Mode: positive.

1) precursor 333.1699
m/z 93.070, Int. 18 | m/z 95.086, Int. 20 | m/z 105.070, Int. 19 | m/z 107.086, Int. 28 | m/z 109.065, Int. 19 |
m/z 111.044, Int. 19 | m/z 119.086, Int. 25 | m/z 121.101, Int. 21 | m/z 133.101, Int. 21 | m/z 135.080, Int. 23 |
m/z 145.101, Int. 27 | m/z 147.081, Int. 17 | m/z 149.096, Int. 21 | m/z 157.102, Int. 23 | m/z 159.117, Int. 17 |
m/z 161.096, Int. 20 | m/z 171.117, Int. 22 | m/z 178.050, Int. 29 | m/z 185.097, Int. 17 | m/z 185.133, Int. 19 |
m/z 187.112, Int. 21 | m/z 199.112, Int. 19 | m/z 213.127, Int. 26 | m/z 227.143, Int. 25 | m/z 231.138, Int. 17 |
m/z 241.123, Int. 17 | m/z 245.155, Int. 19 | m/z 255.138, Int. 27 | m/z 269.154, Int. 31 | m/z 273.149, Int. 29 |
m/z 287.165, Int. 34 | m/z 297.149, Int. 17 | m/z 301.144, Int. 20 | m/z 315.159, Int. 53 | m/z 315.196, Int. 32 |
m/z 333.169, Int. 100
Ion formula C19H25O5+; adduct and structure open. (p = 1.00). It comes off at 476 s.
Assigned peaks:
- 93.070: C7H9+
- 95.086: C7H11+
- 105.070: C8H9+
- 107.086: C8H11+
- 109.065: C7H9O+
- 111.044: C6H7O2+
- 119.086: C9H11+
- 121.101: C9H13+
- 133.101: C10H13+
- 135.080: C9H11O+
- 145.101: C11H13+
- 147.081: C10H11O+
- 149.096: C10H13O+
- 157.102: C12H13+
- 159.117: C12H15+
- 161.096: C11H13O+
- 171.117: C13H15+
- 185.097: C13H13O+
- 185.133: C14H17+
- 187.112: C13H15O+
- 199.112: C14H15O+
- 213.127: C15H17O+
- 227.143: C16H19O+
- 231.138: C15H19O2+
- 241.123: C16H17O2+ loss of C3H8O3
- 245.155: C16H21O2+ loss of C3H4O3
- 255.138: C17H19O2+ loss of C2H6O3
- 269.154: C18H21O2+ loss of CH2O2 + H2O
- 273.149: C17H21O3+ loss of C2H4O2
- 287.165: C18H23O3+ loss of CH2O2
- 297.149: C19H21O3+ loss of 2 H2O
- 301.144: C18H21O4+ loss of CH4O
- 315.159: C19H23O4+ loss of H2O
- 333.169: C19H25O5+ precursor

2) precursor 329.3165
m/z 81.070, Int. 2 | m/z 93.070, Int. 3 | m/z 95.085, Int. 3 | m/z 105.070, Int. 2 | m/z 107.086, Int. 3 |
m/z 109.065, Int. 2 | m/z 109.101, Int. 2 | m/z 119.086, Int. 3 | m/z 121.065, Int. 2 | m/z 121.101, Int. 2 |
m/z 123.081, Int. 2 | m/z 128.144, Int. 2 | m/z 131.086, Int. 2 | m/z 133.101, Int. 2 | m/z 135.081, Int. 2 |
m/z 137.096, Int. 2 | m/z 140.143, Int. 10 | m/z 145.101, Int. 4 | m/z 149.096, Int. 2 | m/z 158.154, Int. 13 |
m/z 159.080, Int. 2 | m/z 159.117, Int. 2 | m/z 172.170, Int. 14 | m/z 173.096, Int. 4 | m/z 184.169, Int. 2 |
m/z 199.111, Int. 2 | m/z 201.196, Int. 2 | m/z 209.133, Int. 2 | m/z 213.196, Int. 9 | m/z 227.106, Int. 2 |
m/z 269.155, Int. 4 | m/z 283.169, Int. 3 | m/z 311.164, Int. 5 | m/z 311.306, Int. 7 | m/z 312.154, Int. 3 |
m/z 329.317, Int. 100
Likely formula C19H40N2O2 ([M+H]+, ion C19H41N2O2+). (p = 0.89). It comes off at 477 s.
Assigned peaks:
- 81.070: C6H9+
- 93.070: C7H9+
- 95.085: C7H11+
- 105.070: C8H9+
- 107.086: C8H11+
- 109.065: C7H9O+
- 109.101: C8H13+
- 119.086: C9H11+
- 121.065: C8H9O+
- 121.101: C9H13+
- 123.081: C8H11O+
- 128.144: C8H18N+
- 131.086: C10H11+
- 133.101: C10H13+
- 135.081: C9H11O+
- 137.096: C9H13O+
- 140.143: C9H18N+
- 145.101: C11H13+
- 149.096: C10H13O+
- 158.154: C9H20NO+
- 159.117: C12H15+
- 172.170: C10H22NO+
- 184.169: C11H22NO+
- 201.196: C11H25N2O+
- 213.196: C12H25N2O+
- 311.306: C19H39N2O+ loss of H2O
- 329.317: C19H41N2O2+ precursor

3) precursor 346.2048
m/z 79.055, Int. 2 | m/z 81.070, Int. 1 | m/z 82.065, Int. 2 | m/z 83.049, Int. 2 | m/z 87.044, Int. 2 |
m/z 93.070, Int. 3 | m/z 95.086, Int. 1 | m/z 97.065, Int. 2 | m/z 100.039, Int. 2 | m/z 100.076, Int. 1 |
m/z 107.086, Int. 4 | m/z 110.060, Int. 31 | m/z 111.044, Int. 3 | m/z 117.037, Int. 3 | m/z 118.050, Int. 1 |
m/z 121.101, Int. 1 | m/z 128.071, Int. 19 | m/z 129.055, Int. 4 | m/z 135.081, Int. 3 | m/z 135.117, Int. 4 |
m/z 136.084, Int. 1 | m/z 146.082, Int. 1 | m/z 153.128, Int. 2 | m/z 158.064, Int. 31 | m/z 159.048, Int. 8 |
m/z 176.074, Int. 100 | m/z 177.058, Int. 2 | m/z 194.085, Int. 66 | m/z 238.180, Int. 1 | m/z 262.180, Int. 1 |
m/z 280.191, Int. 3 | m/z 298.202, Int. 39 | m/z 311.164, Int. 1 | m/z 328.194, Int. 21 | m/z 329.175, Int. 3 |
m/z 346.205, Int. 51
Tentative composition C17H32NO4S+. (p = 0.87). It comes off at 479 s.
Assigned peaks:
- 110.060: C6H8NO+
- 128.071: C6H10NO2+
- 129.055: C6H9O3+
- 135.117: C10H15+
- 158.064: C7H12NOS+
- 159.048: C7H11O2S+
- 176.074: C7H14NO2S+
- 194.085: C7H16NO3S+
- 298.202: C16H28NO4+ loss of CH4S
- 328.194: C17H30NO3S+ loss of H2O
- 346.205: C17H32NO4S+ precursor

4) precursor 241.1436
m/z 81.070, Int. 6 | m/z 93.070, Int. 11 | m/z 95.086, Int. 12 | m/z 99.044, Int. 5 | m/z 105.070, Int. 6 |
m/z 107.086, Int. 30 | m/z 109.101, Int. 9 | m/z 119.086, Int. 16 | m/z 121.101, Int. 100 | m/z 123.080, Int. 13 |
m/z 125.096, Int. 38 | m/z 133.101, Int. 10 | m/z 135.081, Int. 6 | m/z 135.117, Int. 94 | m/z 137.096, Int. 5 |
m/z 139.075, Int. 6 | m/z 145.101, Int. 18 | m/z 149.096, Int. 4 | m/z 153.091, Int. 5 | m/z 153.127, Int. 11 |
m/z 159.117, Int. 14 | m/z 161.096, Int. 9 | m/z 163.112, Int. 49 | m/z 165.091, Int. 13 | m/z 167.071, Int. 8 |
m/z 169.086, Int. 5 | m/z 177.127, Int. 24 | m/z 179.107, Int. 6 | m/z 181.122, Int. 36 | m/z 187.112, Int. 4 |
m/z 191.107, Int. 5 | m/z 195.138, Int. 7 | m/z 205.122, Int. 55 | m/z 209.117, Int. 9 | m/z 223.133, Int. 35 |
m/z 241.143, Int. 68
Likely formula C13H20O4 ([M+H]+, ion C13H21O4+). (p = 0.96). It comes off at 480 s.
Assigned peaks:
- 81.070: C6H9+
- 93.070: C7H9+
- 95.086: C7H11+
- 99.044: C5H7O2+
- 105.070: C8H9+
- 107.086: C8H11+
- 109.101: C8H13+
- 119.086: C9H11+
- 121.101: C9H13+
- 123.080: C8H11O+
- 125.096: C8H13O+
- 133.101: C10H13+
- 135.081: C9H11O+
- 135.117: C10H15+
- 137.096: C9H13O+
- 139.075: C8H11O2+
- 145.101: C11H13+ loss of C2H8O4
- 149.096: C10H13O+ loss of C3H8O3
- 153.091: C9H13O2+ loss of C4H8O2
- 153.127: C10H17O+ loss of C3H4O3
- 159.117: C12H15+ loss of CH6O4
- 161.096: C11H13O+ loss of C2H8O3
- 163.112: C11H15O+ loss of C2H6O3
- 165.091: C10H13O2+ loss of C3H8O2
- 167.071: C9H11O3+ loss of C4H10O
- 169.086: C9H13O3+ loss of C4H8O
- 177.127: C12H17O+ loss of CH2O2 + H2O
- 179.107: C11H15O2+ loss of C2H6O2
- 181.122: C11H17O2+ loss of C2H4O2
- 187.112: C13H15O+ loss of 3 H2O
- 191.107: C12H15O2+ loss of CH6O2
- 195.138: C12H19O2+ loss of CH2O2
- 205.122: C13H17O2+ loss of 2 H2O
- 209.117: C12H17O3+ loss of CH4O
- 223.133: C13H19O3+ loss of H2O
- 241.143: C13H21O4+ precursor

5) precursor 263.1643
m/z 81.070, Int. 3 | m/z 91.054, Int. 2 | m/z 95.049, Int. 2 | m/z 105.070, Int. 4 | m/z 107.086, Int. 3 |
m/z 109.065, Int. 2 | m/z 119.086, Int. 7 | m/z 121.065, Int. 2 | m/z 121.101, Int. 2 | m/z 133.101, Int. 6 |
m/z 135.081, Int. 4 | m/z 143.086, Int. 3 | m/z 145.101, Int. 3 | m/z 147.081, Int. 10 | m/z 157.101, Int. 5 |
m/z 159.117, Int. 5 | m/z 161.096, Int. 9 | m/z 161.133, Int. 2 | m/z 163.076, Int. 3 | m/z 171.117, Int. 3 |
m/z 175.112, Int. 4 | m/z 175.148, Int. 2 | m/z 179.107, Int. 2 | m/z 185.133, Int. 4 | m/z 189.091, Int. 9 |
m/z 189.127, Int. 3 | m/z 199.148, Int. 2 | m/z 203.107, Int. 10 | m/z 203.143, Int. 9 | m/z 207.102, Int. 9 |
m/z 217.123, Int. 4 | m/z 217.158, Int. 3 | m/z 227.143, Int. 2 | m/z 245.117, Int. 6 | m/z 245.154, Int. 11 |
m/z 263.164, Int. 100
Ion formula C16H23O3+; adduct and structure open. (p = 1.00). It comes off at 483 s.
Assigned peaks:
- 81.070: C6H9+
- 91.054: C7H7+
- 95.049: C6H7O+
- 105.070: C8H9+
- 107.086: C8H11+
- 109.065: C7H9O+
- 119.086: C9H11+
- 121.065: C8H9O+
- 121.101: C9H13+
- 133.101: C10H13+
- 135.081: C9H11O+
- 143.086: C11H11+
- 145.101: C11H13+
- 147.081: C10H11O+
- 157.101: C12H13+
- 159.117: C12H15+
- 161.096: C11H13O+
- 161.133: C12H17+
- 163.076: C10H11O2+
- 171.117: C13H15+ loss of C3H8O3
- 175.112: C12H15O+ loss of C4H8O2
- 175.148: C13H19+ loss of C3H4O3
- 179.107: C11H15O2+ loss of C5H8O
- 185.133: C14H17+ loss of C2H6O3
- 189.091: C12H13O2+ loss of C4H10O
- 189.127: C13H17O+ loss of C3H6O2
- 199.148: C15H19+ loss of CH2O2 + H2O
- 203.107: C13H15O2+ loss of C3H8O
- 203.143: C14H19O+ loss of C2H4O2
- 207.102: C12H15O3+ loss of C4H8
- 217.123: C14H17O2+ loss of C2H6O
- 217.158: C15H21O+ loss of CH2O2
- 227.143: C16H19O+ loss of 2 H2O
- 245.154: C16H21O2+ loss of H2O
- 263.164: C16H23O3+ precursor

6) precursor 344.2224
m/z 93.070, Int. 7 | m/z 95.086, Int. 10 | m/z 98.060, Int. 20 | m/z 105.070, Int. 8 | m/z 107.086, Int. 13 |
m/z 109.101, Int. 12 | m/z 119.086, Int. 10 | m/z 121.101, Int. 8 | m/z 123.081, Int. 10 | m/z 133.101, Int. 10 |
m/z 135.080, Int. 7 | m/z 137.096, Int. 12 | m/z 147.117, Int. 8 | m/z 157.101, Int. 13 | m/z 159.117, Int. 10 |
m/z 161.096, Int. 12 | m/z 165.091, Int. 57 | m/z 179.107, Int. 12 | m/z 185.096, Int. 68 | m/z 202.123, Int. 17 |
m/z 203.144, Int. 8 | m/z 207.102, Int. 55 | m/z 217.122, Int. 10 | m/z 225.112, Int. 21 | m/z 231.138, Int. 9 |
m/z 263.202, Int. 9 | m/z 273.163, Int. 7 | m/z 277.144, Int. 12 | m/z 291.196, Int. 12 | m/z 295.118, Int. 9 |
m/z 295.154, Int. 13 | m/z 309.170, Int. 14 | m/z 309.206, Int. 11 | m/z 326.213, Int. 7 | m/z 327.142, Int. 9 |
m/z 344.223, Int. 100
Likely formula C21H29NO3 ([M+H]+, ion C21H30NO3+). (p = 0.71). It comes off at 484 s.
Assigned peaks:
- 93.070: C7H9+
- 95.086: C7H11+
- 98.060: C5H8NO+
- 105.070: C8H9+
- 107.086: C8H11+
- 109.101: C8H13+
- 119.086: C9H11+
- 121.101: C9H13+
- 123.081: C8H11O+
- 133.101: C10H13+
- 135.080: C9H11O+
- 137.096: C9H13O+
- 147.117: C11H15+
- 157.101: C12H13+
- 159.117: C12H15+
- 161.096: C11H13O+
- 165.091: C10H13O2+
- 179.107: C11H15O2+
- 185.096: C13H13O+
- 202.123: C13H16NO+
- 203.144: C14H19O+
- 207.102: C12H15O3+
- 217.122: C14H17O2+
- 231.138: C15H19O2+
- 291.196: C18H27O3+ loss of C3H3N
- 344.223: C21H30NO3+ precursor

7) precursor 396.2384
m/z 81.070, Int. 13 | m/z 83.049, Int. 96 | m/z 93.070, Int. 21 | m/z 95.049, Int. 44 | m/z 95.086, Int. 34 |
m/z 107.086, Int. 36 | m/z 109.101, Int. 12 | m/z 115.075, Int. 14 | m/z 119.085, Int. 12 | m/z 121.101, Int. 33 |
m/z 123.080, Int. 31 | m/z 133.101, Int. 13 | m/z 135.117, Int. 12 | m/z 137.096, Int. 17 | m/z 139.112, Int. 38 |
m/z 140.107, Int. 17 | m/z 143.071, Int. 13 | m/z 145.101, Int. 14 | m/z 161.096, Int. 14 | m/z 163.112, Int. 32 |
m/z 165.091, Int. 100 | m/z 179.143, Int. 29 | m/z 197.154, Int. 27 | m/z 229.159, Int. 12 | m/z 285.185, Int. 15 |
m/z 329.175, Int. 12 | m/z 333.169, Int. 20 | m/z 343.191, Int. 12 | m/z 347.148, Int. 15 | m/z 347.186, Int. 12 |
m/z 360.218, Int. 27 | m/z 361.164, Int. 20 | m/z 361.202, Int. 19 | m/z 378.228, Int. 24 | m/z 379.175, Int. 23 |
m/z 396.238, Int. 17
Ion formula C21H34NO6+; adduct and structure open. (p = 1.00). It comes off at 485 s.
Assigned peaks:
- 81.070: C6H9+
- 83.049: C5H7O+
- 93.070: C7H9+
- 95.049: C6H7O+
- 95.086: C7H11+
- 107.086: C8H11+
- 109.101: C8H13+
- 115.075: C6H11O2+
- 119.085: C9H11+
- 121.101: C9H13+
- 123.080: C8H11O+
- 133.101: C10H13+
- 135.117: C10H15+
- 137.096: C9H13O+
- 139.112: C9H15O+
- 140.107: C8H14NO+
- 143.071: C7H11O3+
- 145.101: C11H13+
- 161.096: C11H13O+
- 163.112: C11H15O+
- 165.091: C10H13O2+
- 179.143: C12H19O+
- 197.154: C12H21O2+
- 229.159: C16H21O+
- 285.185: C19H25O2+
- 329.175: C20H25O4+ loss of CH9NO2
- 333.169: C19H25O5+ loss of C2H9NO
- 343.191: C21H27O4+ loss of 2 H2O + NH3
- 347.186: C20H27O5+ loss of CH7NO
- 360.218: C21H30NO4+ loss of 2 H2O
- 361.202: C21H29O5+ loss of H2O + NH3
- 378.228: C21H32NO5+ loss of H2O
- 396.238: C21H34NO6+ precursor

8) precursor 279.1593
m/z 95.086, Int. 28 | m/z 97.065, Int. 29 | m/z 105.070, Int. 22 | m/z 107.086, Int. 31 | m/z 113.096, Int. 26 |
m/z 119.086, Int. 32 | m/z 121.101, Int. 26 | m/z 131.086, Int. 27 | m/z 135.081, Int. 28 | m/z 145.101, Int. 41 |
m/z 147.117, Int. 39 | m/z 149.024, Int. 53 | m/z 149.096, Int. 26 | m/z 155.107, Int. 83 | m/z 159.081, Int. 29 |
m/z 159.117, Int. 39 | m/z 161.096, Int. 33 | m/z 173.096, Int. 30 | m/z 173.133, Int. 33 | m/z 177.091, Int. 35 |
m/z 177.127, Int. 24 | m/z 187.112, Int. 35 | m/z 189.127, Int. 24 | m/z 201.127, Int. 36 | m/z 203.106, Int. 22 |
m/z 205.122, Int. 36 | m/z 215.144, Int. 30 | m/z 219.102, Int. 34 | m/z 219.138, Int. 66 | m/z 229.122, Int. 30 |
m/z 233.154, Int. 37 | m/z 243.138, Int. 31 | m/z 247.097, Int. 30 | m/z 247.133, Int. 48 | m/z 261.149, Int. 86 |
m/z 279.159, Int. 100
Likely formula C16H22O4 ([M+H]+, ion C16H23O4+). (p = 0.86). It comes off at 485 s.
Assigned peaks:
- 95.086: C7H11+
- 97.065: C6H9O+
- 105.070: C8H9+
- 107.086: C8H11+
- 113.096: C7H13O+
- 119.086: C9H11+
- 121.101: C9H13+
- 131.086: C10H11+
- 135.081: C9H11O+
- 145.101: C11H13+
- 147.117: C11H15+
- 149.024: C8H5O3+
- 149.096: C10H13O+
- 155.107: C9H15O2+
- 159.081: C11H11O+
- 159.117: C12H15+
- 161.096: C11H13O+
- 173.096: C12H13O+
- 173.133: C13H17+
- 177.091: C11H13O2+
- 177.127: C12H17O+
- 187.112: C13H15O+ loss of C3H8O3
- 189.127: C13H17O+ loss of C3H6O3
- 201.127: C14H17O+ loss of C2H6O3
- 203.106: C13H15O2+ loss of C3H8O2
- 205.122: C13H17O2+ loss of C3H6O2
- 215.144: C15H19O+ loss of CH2O2 + H2O
- 219.102: C13H15O3+ loss of C3H8O
- 219.138: C14H19O2+ loss of C2H4O2
- 229.122: C15H17O2+ loss of CH6O2
- 233.154: C15H21O2+ loss of CH2O2
- 243.138: C16H19O2+ loss of 2 H2O
- 247.133: C15H19O3+ loss of CH4O
- 261.149: C16H21O3+ loss of H2O
- 279.159: C16H23O4+ precursor

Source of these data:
Source given for the study: Ocean Environmental Samples
Instrument: Q Exactive
Method: Q Exactive
Title: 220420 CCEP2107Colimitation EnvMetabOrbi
